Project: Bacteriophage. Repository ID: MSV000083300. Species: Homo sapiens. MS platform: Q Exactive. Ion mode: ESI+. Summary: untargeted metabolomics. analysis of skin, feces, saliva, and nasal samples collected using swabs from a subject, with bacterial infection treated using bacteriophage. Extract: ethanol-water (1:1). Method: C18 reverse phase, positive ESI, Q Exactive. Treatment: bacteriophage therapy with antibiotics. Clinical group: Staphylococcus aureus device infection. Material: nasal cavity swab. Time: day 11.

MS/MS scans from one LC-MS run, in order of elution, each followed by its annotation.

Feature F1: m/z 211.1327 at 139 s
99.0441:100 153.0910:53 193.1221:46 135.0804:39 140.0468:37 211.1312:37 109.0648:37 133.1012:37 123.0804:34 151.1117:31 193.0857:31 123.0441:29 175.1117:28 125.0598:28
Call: The ion is C12H19O3+.
Annotated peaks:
m/z 99.0441 C5H7O2+
m/z 109.0648 C7H9O+
m/z 123.0441 C7H7O2+
m/z 123.0804 C8H11O+
m/z 125.0598 C7H9O2+
m/z 133.1012 C10H13+
m/z 135.0804 C9H11O+
m/z 140.0468 C7H8O3+•
m/z 151.1117 C10H15O+
m/z 153.0910 C9H13O2+
m/z 175.1117 C12H15O+
m/z 193.1221 C12H17O2+
m/z 211.1312 C12H19O3+ precursor

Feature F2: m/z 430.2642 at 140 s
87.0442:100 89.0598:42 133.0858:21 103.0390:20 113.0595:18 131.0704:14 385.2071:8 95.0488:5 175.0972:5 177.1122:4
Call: Ion C18H40NO10+, likely [M+NH4]+ of C18H36O10; structure open.
Annotated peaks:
m/z 87.0442 C4H7O2+
m/z 89.0598 C4H9O2+
m/z 95.0488 C6H7O+
m/z 103.0390 C4H7O3+
m/z 113.0595 C6H9O2+
m/z 131.0704 C6H11O3+
m/z 133.0858 C6H13O3+
m/z 175.0972 C8H15O4+
m/z 177.1122 C8H17O4+
m/z 385.2071 C16H33O10+
Structure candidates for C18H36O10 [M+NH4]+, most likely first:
19% CC(=O)OCCOCCOCCOCCOCCOCCOCCOCCO (in silico)
4% OCCOCCOCCOC=COCCOCCOCCOCCOCCO
77% other

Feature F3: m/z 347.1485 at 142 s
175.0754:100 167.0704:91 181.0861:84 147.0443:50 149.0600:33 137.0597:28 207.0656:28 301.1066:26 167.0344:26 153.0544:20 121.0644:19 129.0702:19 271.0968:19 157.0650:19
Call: The ion is C19H23O6+.
Annotated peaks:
m/z 121.0644 C8H9O+
m/z 129.0702 C10H9+
m/z 137.0597 C8H9O2+
m/z 147.0443 C9H7O2+
m/z 149.0600 C9H9O2+
m/z 153.0544 C8H9O3+
m/z 157.0650 C11H9O+
m/z 167.0344 C8H7O4+
m/z 167.0704 C9H11O3+
m/z 175.0754 C11H11O2+
m/z 181.0861 C10H13O3+
m/z 207.0656 C11H11O4+
m/z 271.0968 C16H15O4+
m/z 301.1066 C17H17O5+

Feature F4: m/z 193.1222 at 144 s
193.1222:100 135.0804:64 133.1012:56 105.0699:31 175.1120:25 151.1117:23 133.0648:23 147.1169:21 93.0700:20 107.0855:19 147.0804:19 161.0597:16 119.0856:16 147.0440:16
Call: The ion is C12H17O2+.
Annotated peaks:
m/z 93.0700 C7H9+
m/z 105.0699 C8H9+
m/z 107.0855 C8H11+
m/z 119.0856 C9H11+
m/z 133.0648 C9H9O+
m/z 133.1012 C10H13+
m/z 135.0804 C9H11O+
m/z 147.0804 C10H11O+
m/z 147.1169 C11H15+
m/z 151.1117 C10H15O+
m/z 175.1120 C12H15O+
m/z 193.1222 C12H17O2+ precursor
Structure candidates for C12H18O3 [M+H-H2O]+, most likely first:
11% Jasmonic acid, CCC=CCC1C(=O)CCC1CC(=O)O
89% other

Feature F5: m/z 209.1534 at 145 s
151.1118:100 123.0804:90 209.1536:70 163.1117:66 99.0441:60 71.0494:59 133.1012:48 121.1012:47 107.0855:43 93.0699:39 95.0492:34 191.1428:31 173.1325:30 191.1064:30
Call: Ion C13H21O2+, likely [M+H]+ of C13H20O2; structure open.
Annotated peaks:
m/z 71.0494 C4H7O+
m/z 93.0699 C7H9+
m/z 95.0492 C6H7O+
m/z 99.0441 C5H7O2+
m/z 107.0855 C8H11+
m/z 121.1012 C9H13+
m/z 123.0804 C8H11O+
m/z 133.1012 C10H13+
m/z 151.1118 C10H15O+
m/z 163.1117 C11H15O+
m/z 173.1325 C13H17+
m/z 191.1428 C13H19O+
m/z 209.1536 C13H21O2+ precursor
Structure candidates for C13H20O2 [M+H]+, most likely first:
15% CC(=O)C=CC12OC1(C)CCCC2(C)C
9% 3,5,5-trimethyl-4-(3-oxobutyl)cyclohex-2-en-1-one, CC(=O)CCC1C(C)=CC(=O)CC1(C)C
76% other

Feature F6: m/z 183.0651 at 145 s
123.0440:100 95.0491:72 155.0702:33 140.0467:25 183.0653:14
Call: Syringaldehyde, C9H10O4, [M+H]+, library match (level 2). SMILES COc1cc(C=O)cc(OC)c1O. Belongs to Benzenoids > Phenols.
Annotated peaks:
m/z 95.0491 C6H7O+
m/z 123.0440 C7H7O2+
m/z 140.0467 C7H8O3+•
m/z 155.0702 C8H11O3+
m/z 183.0653 C9H11O4+ precursor

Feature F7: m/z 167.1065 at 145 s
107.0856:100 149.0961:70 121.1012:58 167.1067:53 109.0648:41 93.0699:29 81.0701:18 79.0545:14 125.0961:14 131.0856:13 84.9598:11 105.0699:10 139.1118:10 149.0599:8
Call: The ion is C10H15O2+.
Annotated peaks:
m/z 79.0545 C6H7+
m/z 81.0701 C6H9+
m/z 93.0699 C7H9+
m/z 105.0699 C8H9+
m/z 107.0856 C8H11+
m/z 109.0648 C7H9O+
m/z 121.1012 C9H13+
m/z 125.0961 C8H13O+
m/z 131.0856 C10H11+
m/z 139.1118 C9H15O+
m/z 149.0961 C10H13O+
m/z 167.1067 C10H15O2+ precursor

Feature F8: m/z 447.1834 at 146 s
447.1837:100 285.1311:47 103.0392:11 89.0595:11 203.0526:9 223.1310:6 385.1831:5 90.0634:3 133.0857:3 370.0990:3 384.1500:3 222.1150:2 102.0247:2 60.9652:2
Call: Ion C18H32NaO11+, likely [M+Na]+ of C18H32O11; structure open.
Annotated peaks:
m/z 89.0595 C4H9O2+
m/z 103.0392 C4H7O3+
m/z 133.0857 C6H13O3+
m/z 203.0526 C6H12NaO6+
m/z 223.1310 C11H20NaO3+
m/z 285.1311 C12H22NaO6+
m/z 385.1831 C17H30NaO8+
m/z 447.1837 C18H32NaO11+ precursor

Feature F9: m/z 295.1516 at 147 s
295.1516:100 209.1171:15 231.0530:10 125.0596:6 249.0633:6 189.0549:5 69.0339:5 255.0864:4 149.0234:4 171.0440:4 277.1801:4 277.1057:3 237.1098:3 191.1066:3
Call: The ion is C14H24NaO5+. This ion alone may not settle the call.
Annotated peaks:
m/z 69.0339 C4H5O+
m/z 125.0596 C7H9O2+
m/z 191.1066 C12H15O2+
m/z 209.1171 C12H17O3+
m/z 237.1098 C11H18NaO4+
m/z 295.1516 C14H24NaO5+ precursor

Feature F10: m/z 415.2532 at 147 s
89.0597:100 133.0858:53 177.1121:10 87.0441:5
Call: The ion is C18H39O10+. Class: Organooxygen compounds.
Annotated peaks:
m/z 87.0441 C4H7O2+
m/z 89.0597 C4H9O2+
m/z 133.0858 C6H13O3+
m/z 177.1121 C8H17O4+

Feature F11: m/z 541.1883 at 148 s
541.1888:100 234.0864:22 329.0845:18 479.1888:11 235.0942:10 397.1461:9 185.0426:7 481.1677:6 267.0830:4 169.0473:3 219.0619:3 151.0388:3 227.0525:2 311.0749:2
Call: Ion C23H34NaO13+, likely [M+Na]+ of C23H34O13; structure open. Class: Saccharolipids.
Annotated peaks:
m/z 151.0388 C8H7O3+
m/z 169.0473 C6H10NaO4+
m/z 185.0426 C6H10NaO5+
m/z 219.0619 C10H12NaO4+
m/z 227.0525 C8H12NaO6+
m/z 234.0864 C11H15NaO4+•
m/z 235.0942 C11H16NaO4+
m/z 267.0830 C11H16NaO6+
m/z 329.0845 C12H18NaO9+
m/z 397.1461 C17H26NaO9+
m/z 479.1888 C22H32NaO10+
m/z 481.1677 C21H30NaO11+
m/z 541.1888 C23H34NaO13+ precursor
Structure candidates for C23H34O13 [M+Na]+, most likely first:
21% COc1cc(CCCO)cc(OC)c1OC1OC(COC(=O)CC(C)(O)CC(=O)O)C(O)C(O)C1O (in silico)
79% other

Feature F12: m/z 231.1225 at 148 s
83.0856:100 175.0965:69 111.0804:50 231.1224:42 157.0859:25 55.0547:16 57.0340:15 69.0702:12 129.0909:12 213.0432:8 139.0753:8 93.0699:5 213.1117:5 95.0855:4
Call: The ion is C11H19O5+.
Annotated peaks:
m/z 55.0547 C4H7+
m/z 57.0340 C3H5O+
m/z 69.0702 C5H9+
m/z 83.0856 C6H11+
m/z 93.0699 C7H9+
m/z 95.0855 C7H11+
m/z 111.0804 C7H11O+
m/z 129.0909 C7H13O2+
m/z 139.0753 C8H11O2+
m/z 157.0859 C8H13O3+
m/z 175.0965 C8H15O4+
m/z 213.1117 C11H17O4+
m/z 231.1224 C11H19O5+ precursor
Structure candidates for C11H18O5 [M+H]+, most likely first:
24% 8-(oxiran-2-ylmethoxy)-8-oxooctanoic acid, O=C(O)CCCCCCC(=O)OCC1CO1
3% O=C1CCCCCCC(=O)OC(CO)CO1 (in silico)
73% other

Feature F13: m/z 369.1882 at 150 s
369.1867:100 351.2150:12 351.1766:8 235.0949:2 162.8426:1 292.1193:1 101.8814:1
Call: No confident match or formula.

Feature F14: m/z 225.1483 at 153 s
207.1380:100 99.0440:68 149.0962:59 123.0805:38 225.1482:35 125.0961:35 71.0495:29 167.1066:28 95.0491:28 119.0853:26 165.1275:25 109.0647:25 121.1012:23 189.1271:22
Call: Ion C13H21O3+, likely [M+H]+ of C13H20O3; structure open.
Annotated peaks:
m/z 71.0495 C4H7O+
m/z 95.0491 C6H7O+
m/z 99.0440 C5H7O2+
m/z 109.0647 C7H9O+
m/z 119.0853 C9H11+
m/z 121.1012 C9H13+
m/z 123.0805 C8H11O+
m/z 125.0961 C8H13O+
m/z 149.0962 C10H13O+
m/z 165.1275 C11H17O+
m/z 167.1066 C10H15O2+
m/z 189.1271 C13H17O+
m/z 207.1380 C13H19O2+
m/z 225.1482 C13H21O3+ precursor

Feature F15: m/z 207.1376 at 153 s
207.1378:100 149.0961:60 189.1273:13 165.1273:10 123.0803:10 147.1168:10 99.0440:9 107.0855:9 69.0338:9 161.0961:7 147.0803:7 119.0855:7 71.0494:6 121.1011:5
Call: The ion is C13H19O2+. May be an in-source fragment.
Annotated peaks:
m/z 69.0338 C4H5O+
m/z 71.0494 C4H7O+
m/z 99.0440 C5H7O2+
m/z 107.0855 C8H11+
m/z 119.0855 C9H11+
m/z 121.1011 C9H13+
m/z 123.0803 C8H11O+
m/z 147.0803 C10H11O+
m/z 147.1168 C11H15+
m/z 149.0961 C10H13O+
m/z 161.0961 C11H13O+
m/z 165.1273 C11H17O+
m/z 189.1273 C13H17O+
m/z 207.1378 C13H19O2+ precursor

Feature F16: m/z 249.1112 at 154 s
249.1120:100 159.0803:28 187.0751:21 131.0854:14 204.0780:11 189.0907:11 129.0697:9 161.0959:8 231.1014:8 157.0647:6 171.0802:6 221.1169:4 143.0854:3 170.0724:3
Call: The ion is C14H17O4+.
Annotated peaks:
m/z 129.0697 C10H9+
m/z 131.0854 C10H11+
m/z 143.0854 C11H11+
m/z 157.0647 C11H9O+
m/z 159.0803 C11H11O+
m/z 161.0959 C11H13O+
m/z 170.0724 C12H10O+•
m/z 171.0802 C12H11O+
m/z 187.0751 C12H11O2+
m/z 189.0907 C12H13O2+
m/z 204.0780 C12H12O3+•
m/z 221.1169 C13H17O3+
m/z 231.1014 C14H15O3+
m/z 249.1120 C14H17O4+ precursor

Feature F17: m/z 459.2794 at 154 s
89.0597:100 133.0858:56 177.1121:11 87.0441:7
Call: Best structure, with high confidence: decaethylene glycol, OCCOCCOCCOCCOCCOCCOCCOCCOCCOCCO (C20H42O11, [M+H]+). Class: Organooxygen compounds.
Annotated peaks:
m/z 87.0441 C4H7O2+
m/z 89.0597 C4H9O2+ (*CCOCCO)
m/z 133.0858 C6H13O3+ (*CCOCCOCCO)
m/z 177.1121 C8H17O4+ (*CCOCCOCCOCCO)
Structure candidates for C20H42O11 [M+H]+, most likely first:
92% decaethylene glycol, OCCOCCOCCOCCOCCOCCOCCOCCOCCOCCO
8% other

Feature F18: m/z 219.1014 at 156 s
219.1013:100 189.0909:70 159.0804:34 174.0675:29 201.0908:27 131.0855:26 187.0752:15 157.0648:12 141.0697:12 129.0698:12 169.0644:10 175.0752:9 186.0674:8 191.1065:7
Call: The ion is C13H15O3+.
Annotated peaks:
m/z 129.0698 C10H9+
m/z 131.0855 C10H11+
m/z 141.0697 C11H9+
m/z 157.0648 C11H9O+
m/z 159.0804 C11H11O+
m/z 169.0644 C12H9O+
m/z 174.0675 C11H10O2+•
m/z 175.0752 C11H11O2+
m/z 186.0674 C12H10O2+•
m/z 187.0752 C12H11O2+
m/z 189.0909 C12H13O2+
m/z 191.1065 C12H15O2+
m/z 201.0908 C13H13O2+
m/z 219.1013 C13H15O3+ precursor

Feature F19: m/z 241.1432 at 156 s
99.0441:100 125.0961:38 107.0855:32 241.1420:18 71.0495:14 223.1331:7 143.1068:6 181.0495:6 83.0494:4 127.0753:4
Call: Ion C13H21O4+, likely [M+H]+ of C13H20O4; structure open.
Annotated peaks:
m/z 71.0495 C4H7O+
m/z 83.0494 C5H7O+
m/z 99.0441 C5H7O2+
m/z 107.0855 C8H11+
m/z 125.0961 C8H13O+
m/z 127.0753 C7H11O2+
m/z 143.1068 C8H15O2+
m/z 223.1331 C13H19O3+
m/z 241.1420 C13H21O4+ precursor
Structure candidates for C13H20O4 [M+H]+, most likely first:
13% 6,6-dimethylundecane-2,5,7,10-tetrone, CC(=O)CCC(=O)C(C)(C)C(=O)CCC(C)=O (in silico)
8% tridecane-2,5,9,12-tetrone, CC(=O)CCC(=O)CCCC(=O)CCC(C)=O
3% CC12CCC3(OO1)C(C)(C)CCC(=O)C3(C)O2
76% other

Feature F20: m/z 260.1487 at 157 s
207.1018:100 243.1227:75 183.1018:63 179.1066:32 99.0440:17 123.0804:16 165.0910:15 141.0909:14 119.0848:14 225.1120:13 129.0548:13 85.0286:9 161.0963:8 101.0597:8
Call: The ion is C12H22NO5+.
Annotated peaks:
m/z 85.0286 C4H5O2+
m/z 99.0440 C5H7O2+
m/z 101.0597 C5H9O2+
m/z 119.0848 C9H11+
m/z 123.0804 C8H11O+
m/z 129.0548 C6H9O3+
m/z 141.0909 C8H13O2+
m/z 161.0963 C11H13O+
m/z 165.0910 C10H13O2+
m/z 179.1066 C11H15O2+
m/z 183.1018 C10H15O3+
m/z 207.1018 C12H15O3+
m/z 225.1120 C12H17O4+
m/z 243.1227 C12H19O5+

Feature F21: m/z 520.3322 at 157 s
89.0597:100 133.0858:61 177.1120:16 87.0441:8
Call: Neutral formula C22H46O12 ([M+NH4]+); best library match undecaethylene glycol, SMILES OCCOCCOCCOCCOCCOCCOCCOCCOCCOCCOCCO. Regioisomers cannot be ruled out by MS2.
Annotated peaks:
m/z 87.0441 C4H7O2+
m/z 89.0597 C4H9O2+ (*CCOCCO)
m/z 133.0858 C6H13O3+ (*CCOCCOCCO)
m/z 177.1120 C8H17O4+ (*CCOCCOCCOCCO)

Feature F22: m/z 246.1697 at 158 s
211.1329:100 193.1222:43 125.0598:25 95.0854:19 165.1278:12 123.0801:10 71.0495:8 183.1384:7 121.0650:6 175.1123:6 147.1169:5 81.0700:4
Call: Ion C12H24NO4+, likely [M+NH4]+ of C12H20O4; structure open.
Annotated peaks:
m/z 71.0495 C4H7O+
m/z 81.0700 C6H9+
m/z 95.0854 C7H11+
m/z 121.0650 C8H9O+
m/z 123.0801 C8H11O+
m/z 125.0598 C7H9O2+
m/z 147.1169 C11H15+
m/z 165.1278 C11H17O+
m/z 175.1123 C12H15O+
m/z 183.1384 C11H19O2+
m/z 193.1222 C12H17O2+
m/z 211.1329 C12H19O3+

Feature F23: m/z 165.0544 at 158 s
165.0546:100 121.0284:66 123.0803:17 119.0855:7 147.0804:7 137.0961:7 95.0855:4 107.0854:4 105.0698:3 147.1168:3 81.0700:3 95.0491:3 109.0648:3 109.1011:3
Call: The ion is C9H9O3+.
Annotated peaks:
m/z 81.0700 C6H9+
m/z 95.0491 C6H7O+
m/z 109.0648 C7H9O+
m/z 121.0284 C7H5O2+
m/z 165.0546 C9H9O3+ precursor

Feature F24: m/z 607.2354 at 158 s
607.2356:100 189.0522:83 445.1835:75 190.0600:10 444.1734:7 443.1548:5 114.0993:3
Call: Ion C28H40NaO13+, likely [M+Na]+ of C28H40O13; structure open. Class: Lignan glycosides.
Annotated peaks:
m/z 189.0522 C9H10NaO3+
m/z 190.0600 C9H11NaO3+•
m/z 443.1548 C20H27O11+
m/z 445.1835 C22H30NaO8+
m/z 607.2356 C28H40NaO13+ precursor
Structure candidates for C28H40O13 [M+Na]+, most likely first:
45% COc1cc(CC(CO)C(CO)Cc2cc(OC)c(OC3OC(CO)C(O)C(O)C3O)c(OC)c2)cc(OC)c1O
4% COCC(Cc1cc(OC)c(O)c(OC)c1)C(COC1OC(CO)C(O)C(O)C1O)Cc1cc(O)c(O)c(OC)c1
3% COc1cc(CC(CO)C(COC2OC(CO)C(O)C(O)C2O)Cc2cc(OC)c(O)c(OC)c2)cc(OC)c1O
48% other

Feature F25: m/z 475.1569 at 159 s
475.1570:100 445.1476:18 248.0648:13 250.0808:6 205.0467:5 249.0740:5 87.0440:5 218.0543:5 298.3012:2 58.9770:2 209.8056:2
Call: Ion C22H28NaO10+, likely [M+Na]+ of C22H28O10; structure open.
Annotated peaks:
m/z 87.0440 C4H7O2+
m/z 205.0467 C9H10NaO4+
m/z 218.0543 C10H11NaO4+•
m/z 248.0648 C11H13NaO5+•
m/z 249.0740 C11H14NaO5+
m/z 250.0808 C11H15NaO5+•
m/z 445.1476 C21H26NaO9+
m/z 475.1570 C22H28NaO10+ precursor
Structure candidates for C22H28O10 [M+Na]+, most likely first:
11% COc1cc(C(O)C(CO)Oc2c(OC)cc(C(=O)CCO)cc2OC)cc(OC)c1O (in silico)
3% COc1cc(C(O)C(CO)Oc2c(OC)cc(C3OC3CO)cc2OC)cc(OC)c1O (in silico)
86% other

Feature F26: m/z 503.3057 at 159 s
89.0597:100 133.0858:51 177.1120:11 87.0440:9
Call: [M+H]+, C22H46O12, O(CCOCCOCCOCCOCCO)CCOCCOCCOCCOCCOCCO, undecaethylene glycol [level 2] A positional isomer or stereoisomer could give the same spectrum.
Annotated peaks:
m/z 87.0440 C4H7O2+
m/z 89.0597 C4H9O2+ (*CCOCCO)
m/z 133.0858 C6H13O3+ (*CCOCCOCCO)
m/z 177.1120 C8H17O4+ (*CCOCCOCCOCCO)

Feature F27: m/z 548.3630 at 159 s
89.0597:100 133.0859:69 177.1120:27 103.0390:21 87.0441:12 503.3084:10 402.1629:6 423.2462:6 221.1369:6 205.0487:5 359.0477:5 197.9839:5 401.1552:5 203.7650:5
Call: Ion C24H54NO12+, likely [M+NH4]+ of C24H50O12; structure open.
Annotated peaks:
m/z 87.0441 C4H7O2+
m/z 89.0597 C4H9O2+
m/z 103.0390 C4H7O3+
m/z 133.0859 C6H13O3+
m/z 177.1120 C8H17O4+
m/z 205.0487 C11H9O4+
Structure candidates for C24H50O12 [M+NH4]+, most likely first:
13% CCOCCOCCOCCOCCOCCOCCOCCOCCOCCOCCOCCO (in silico)
87% other

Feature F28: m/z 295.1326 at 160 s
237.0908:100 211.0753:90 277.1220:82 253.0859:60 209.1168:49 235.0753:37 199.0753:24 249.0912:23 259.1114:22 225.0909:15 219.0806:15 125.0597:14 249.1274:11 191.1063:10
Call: The ion is C19H19O3+.
Annotated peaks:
m/z 125.0597 C7H9O2+
m/z 191.1063 C12H15O2+
m/z 199.0753 C13H11O2+
m/z 211.0753 C14H11O2+
m/z 219.0806 C16H11O+
m/z 225.0909 C15H13O2+
m/z 235.0753 C16H11O2+
m/z 237.0908 C16H13O2+
m/z 249.0912 C17H13O2+
m/z 249.1274 C18H17O+
m/z 253.0859 C16H13O3+
m/z 259.1114 C19H15O+
m/z 277.1220 C19H17O2+

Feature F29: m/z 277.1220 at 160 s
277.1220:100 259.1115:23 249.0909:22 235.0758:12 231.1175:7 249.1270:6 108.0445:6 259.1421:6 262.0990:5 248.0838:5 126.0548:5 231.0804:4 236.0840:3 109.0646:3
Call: The ion is C19H17O2+.
Annotated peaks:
m/z 109.0646 C7H9O+
m/z 231.0804 C17H11O+
m/z 231.1175 C18H15+
m/z 235.0758 C16H11O2+
m/z 236.0840 C16H12O2+•
m/z 248.0838 C17H12O2+•
m/z 249.0909 C17H13O2+
m/z 249.1270 C18H17O+
m/z 259.1115 C19H15O+
m/z 262.0990 C18H14O2+•
m/z 277.1220 C19H17O2+ precursor

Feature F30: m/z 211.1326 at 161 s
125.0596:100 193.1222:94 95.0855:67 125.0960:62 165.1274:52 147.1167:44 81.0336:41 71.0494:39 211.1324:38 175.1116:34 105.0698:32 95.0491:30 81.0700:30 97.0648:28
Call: Level 3: related to the [M+H-H2O]+ ion of 2-(6-hydroxy-6-methyloctyl)-2H-furan-5-one, CCC(C)(O)CCCCCC1C=CC(=O)O1, with +O -CH2 (+1.9793 Da). Ion formula C12H19O3+. The link is tentative.
Annotated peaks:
m/z 71.0494 C4H7O+
m/z 81.0336 C5H5O+
m/z 81.0700 C6H9+
m/z 95.0491 C6H7O+
m/z 95.0855 C7H11+
m/z 97.0648 C6H9O+
m/z 105.0698 C8H9+
m/z 125.0596 C7H9O2+
m/z 125.0960 C8H13O+
m/z 147.1167 C11H15+
m/z 165.1274 C11H17O+
m/z 175.1116 C12H15O+
m/z 193.1222 C12H17O2+
m/z 211.1324 C12H19O3+ precursor

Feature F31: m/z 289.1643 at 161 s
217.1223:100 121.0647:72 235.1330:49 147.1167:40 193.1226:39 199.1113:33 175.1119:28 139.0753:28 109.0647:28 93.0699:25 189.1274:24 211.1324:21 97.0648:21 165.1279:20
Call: Ion C14H25O6+, likely [M+H]+ of C14H24O6; structure open.
Annotated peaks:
m/z 93.0699 C7H9+
m/z 97.0648 C6H9O+
m/z 109.0647 C7H9O+
m/z 121.0647 C8H9O+
m/z 139.0753 C8H11O2+
m/z 147.1167 C11H15+
m/z 165.1279 C11H17O+
m/z 175.1119 C12H15O+
m/z 189.1274 C13H17O+
m/z 193.1226 C12H17O2+
m/z 199.1113 C14H15O+
m/z 211.1324 C12H19O3+
m/z 217.1223 C14H17O2+
m/z 235.1330 C14H19O3+
Structure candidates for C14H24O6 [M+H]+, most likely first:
30% 3,10-dihydroxy-4,9-dimethyldodec-6-enedioic acid, CC(CC=CCC(C)C(O)CC(=O)O)C(O)CC(=O)O
70% other

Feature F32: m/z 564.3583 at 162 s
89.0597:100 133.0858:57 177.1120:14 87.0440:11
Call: C24H50O13, seen as [M+NH4]+. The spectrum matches dodecaethylene glycol, OCCOCCOCCOCCOCCOCCOCCOCCOCCOCCOCCOCCO (MSI level 2).
Annotated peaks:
m/z 87.0440 C4H7O2+
m/z 89.0597 C4H9O2+ (*CCOCCO)
m/z 133.0858 C6H13O3+ (*CCOCCOCCO)
m/z 177.1120 C8H17O4+ (*CCOCCOCCOCCO)

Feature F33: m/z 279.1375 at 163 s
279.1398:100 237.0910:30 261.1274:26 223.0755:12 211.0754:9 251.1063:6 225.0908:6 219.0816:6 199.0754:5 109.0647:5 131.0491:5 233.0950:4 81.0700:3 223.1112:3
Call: No annotation.
